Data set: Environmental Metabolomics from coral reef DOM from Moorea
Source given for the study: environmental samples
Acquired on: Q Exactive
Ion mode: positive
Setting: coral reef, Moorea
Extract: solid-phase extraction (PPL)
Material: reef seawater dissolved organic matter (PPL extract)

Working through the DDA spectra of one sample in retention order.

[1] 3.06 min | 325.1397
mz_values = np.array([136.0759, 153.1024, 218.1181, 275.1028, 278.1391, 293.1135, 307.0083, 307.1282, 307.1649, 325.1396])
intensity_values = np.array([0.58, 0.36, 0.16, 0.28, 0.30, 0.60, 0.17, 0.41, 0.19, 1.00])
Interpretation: The ion is C15H21N2O6+.
Annotated peaks: m/z 136.0759 C8H10NO+; m/z 153.1024 C8H13N2O+; m/z 218.1181 C13H16NO2+; m/z 275.1028 C14H15N2O4+ (CH6O2 lost); m/z 293.1135 C14H17N2O5+ (CH4O lost); m/z 325.1396 C15H21N2O6+ (precursor)

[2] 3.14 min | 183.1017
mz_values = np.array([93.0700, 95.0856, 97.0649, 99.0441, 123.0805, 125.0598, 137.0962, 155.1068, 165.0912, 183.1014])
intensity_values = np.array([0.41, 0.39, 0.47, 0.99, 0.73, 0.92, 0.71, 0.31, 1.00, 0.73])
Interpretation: The ion is C10H15O3+.
Annotated peaks: m/z 93.0700 C7H9+ (C3H6O3 lost); m/z 95.0856 C7H11+ (C3H4O3 lost); m/z 97.0649 C6H9O+ (C4H6O2 lost); m/z 99.0441 C5H7O2+ (C5H8O lost); m/z 123.0805 C8H11O+ (C2H4O2 lost); m/z 125.0598 C7H9O2+ (C3H6O lost); m/z 137.0962 C9H13O+ (CH2O2 lost); m/z 155.1068 C9H15O2+ (CO lost); m/z 165.0912 C10H13O2+ (H2O lost); m/z 183.1014 C10H15O3+ (precursor)

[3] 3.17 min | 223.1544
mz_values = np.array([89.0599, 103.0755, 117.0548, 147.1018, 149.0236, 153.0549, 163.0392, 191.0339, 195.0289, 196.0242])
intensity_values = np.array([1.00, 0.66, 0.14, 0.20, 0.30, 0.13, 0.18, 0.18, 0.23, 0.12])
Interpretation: C10H23O5+; most likely C10H22O5 as [M+H]+. No structure assigned.
Annotated peaks: m/z 89.0599 C4H9O2+; m/z 103.0755 C5H11O2+; m/z 117.0548 C5H9O3+; m/z 147.1018 C7H15O3+ (C3H8O2 lost)
